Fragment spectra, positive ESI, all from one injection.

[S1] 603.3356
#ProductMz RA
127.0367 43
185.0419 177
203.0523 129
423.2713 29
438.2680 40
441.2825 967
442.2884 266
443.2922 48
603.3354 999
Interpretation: C28H52NaO12+; most likely C28H52O12 as [M+Na]+. No structure assigned. Estimated probability 0.98. RT = 428 s.
Assigned peaks: 603.3354 C28H52NaO12+ (precursor) | 441.2825 C22H42NaO7+ (loss of C6H10O5) | 203.0523 C6H12NaO6+ | 185.0419 C6H10NaO5+ | 127.0367 C4H8NaO3+

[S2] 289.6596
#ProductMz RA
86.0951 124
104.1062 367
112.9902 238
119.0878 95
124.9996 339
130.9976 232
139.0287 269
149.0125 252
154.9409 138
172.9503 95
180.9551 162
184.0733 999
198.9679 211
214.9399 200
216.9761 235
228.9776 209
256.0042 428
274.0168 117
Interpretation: No confident match or formula. RT = 433 s

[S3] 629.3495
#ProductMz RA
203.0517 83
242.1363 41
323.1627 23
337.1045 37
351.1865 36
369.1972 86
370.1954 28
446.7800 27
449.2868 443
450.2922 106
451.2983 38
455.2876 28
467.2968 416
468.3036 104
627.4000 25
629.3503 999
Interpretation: C30H54NaO12+; most likely C30H54O12 as [M+Na]+. No structure assigned. Estimated probability 0.91. RT = 445 s.
Assigned peaks: 629.3503 C30H54NaO12+ (precursor) | 467.2968 C24H44NaO7+ (loss of C6H10O5) | 449.2868 C24H42NaO6+ (loss of C6H12O6) | 203.0517 C6H12NaO6+
Chance of each structure for C30H54O12 [M+Na]+: CCCCCCCCC=CCCCCCCCC(=O)OCC1OC(CO)(OC2OC(CO)C(O)C(O)C2O)C(O)C1O, p=0.08 | CCCCCCCCC=CCCCCCCCC(=O)OC1C(O)C(CO)OC1(CO)OC1OC(CO)C(O)C(O)C1O, p=0.07 | CCCCCCCCC=CCCCCCCCC(=O)OCC1OC(OC2OC(CO)C(O)C(O)C2O)C(O)C(O)C1O, p=0.06 | CCCCCCCCC=CCCCCCCCC(=O)OCC1(OC2OC(CO)C(O)C(O)C2O)OC(CO)C(O)C1O, p=0.03 | other, p=0.76

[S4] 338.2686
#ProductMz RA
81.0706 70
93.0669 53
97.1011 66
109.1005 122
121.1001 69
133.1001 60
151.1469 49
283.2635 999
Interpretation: The ion is C20H36NO3+. Estimated probability 0.98. RT = 467 s.
Assigned peaks: 283.2635 C18H35O2+ (loss of C2HNO) | 133.1001 C10H13+ | 121.1001 C9H13+ | 109.1005 C8H13+ | 97.1011 C7H13+ | 81.0706 C6H9+

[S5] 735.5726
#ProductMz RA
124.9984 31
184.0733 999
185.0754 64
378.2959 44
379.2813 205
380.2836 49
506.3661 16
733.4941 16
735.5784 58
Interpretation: No confident match or formula. RT = 520 s

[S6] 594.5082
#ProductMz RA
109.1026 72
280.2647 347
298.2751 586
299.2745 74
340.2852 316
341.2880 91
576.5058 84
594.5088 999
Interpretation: The ion is C36H68NO5+. Estimated probability 0.92. RT = 528 s.
Assigned peaks: 594.5088 C36H68NO5+ (precursor) | 340.2852 C20H38NO3+ | 298.2751 C18H36NO2+

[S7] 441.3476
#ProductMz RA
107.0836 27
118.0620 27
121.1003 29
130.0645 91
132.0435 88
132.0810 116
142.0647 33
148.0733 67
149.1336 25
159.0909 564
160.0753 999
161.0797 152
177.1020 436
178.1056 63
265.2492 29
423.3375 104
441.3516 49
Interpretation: Level 3: C28H44N2O2 | [M+H]+ | FA 18:1 amide of serotonin or isomer. Compound class: N-acyl amide. RT = 547 s.
Assigned peaks: 441.3516 C28H45N2O2+ (precursor) | 423.3375 C28H43N2O+ (loss of H2O) | 177.1020 C10H13N2O+ | 160.0753 C10H10NO+ | 159.0909 C10H11N2+ | 142.0647 C10H8N+ | 132.0810 C9H10N+ | 132.0435 C8H6NO+ | 130.0645 C9H8N+ | 121.1003 C9H13+

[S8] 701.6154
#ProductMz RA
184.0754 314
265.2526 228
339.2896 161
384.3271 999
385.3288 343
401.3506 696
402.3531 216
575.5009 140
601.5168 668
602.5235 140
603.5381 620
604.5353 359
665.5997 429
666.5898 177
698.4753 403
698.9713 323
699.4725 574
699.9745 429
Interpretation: No confident match or formula. RT = 579 s

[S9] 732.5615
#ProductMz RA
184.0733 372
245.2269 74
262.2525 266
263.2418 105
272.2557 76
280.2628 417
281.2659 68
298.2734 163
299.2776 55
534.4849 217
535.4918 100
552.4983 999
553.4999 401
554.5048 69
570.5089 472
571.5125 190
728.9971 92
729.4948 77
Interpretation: Level 3: related to HexCer 34:0;O4, with -H2 (-2.0157 Da). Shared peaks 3, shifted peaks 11. So [M+H]+ of C40H77NO10. Treat the relationship as a lead only. RT = 582 s.
Assigned peaks: 298.2734 C18H36NO2+ | 280.2628 C18H34NO+ | 262.2525 C18H32N+ | 245.2269 C18H29+

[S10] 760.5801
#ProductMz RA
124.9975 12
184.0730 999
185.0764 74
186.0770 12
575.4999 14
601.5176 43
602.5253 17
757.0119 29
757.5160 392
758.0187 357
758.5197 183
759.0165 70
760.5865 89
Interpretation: [M+H]+ of PC 34:1, C42H82NO8P. Estimated probability 0.98. RT = 597 s.
Assigned peaks: 760.5865 C42H83NO8P+ (precursor) | 601.5176 C39H69O4+ (loss of C3H14NO4P) | 184.0730 C5H15NO4P+

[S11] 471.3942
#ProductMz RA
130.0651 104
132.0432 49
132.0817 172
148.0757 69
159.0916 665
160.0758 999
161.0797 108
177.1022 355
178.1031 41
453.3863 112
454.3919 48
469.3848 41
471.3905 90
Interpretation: Level 3: C30H50N2O2 | [M+H]+ | N-arachinoyl-5-hydroxytryptamide or isomer | CCCCCCCCCCCCCCCCCCCC(=O)NCCc1c[nH]c2ccc(O)cc12 Chain, branch and double-bond positions are not determined. RT = 607 s.
Assigned peaks: 177.1022 C10H13N2O+ | 160.0758 C10H10NO+ | 159.0916 C10H11N2+ | 148.0757 C9H10NO+ | 130.0651 C9H8N+

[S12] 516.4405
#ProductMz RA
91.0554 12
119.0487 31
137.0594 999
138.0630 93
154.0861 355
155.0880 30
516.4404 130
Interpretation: The ion is C33H58NO3+. Class: Phenols. Estimated probability 1.00. RT = 614 s.
Assigned peaks: 516.4404 C33H58NO3+ (precursor) | 154.0861 C8H12NO2+ | 137.0594 C8H9O2+

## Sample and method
Source given for the study: food metagenome
Mass spectrometer: maXis
Study design: A broad survey of food and beverage samples (plant, animal, fungal, complex foods and drinks) profiled by untargeted LC-MS/MS after a standard ethanol extraction. The design is a reference catalogue of many food types rather than a controlled intervention.
Material: Amaranth_Flakes
Extract: ethanol-water (19:1)
Method: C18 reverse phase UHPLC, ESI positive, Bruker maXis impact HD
Setting: solid material, frozen
Food category: food_source_plant
Title: GFOP - Food - Beverage - Data set 1
MassIVE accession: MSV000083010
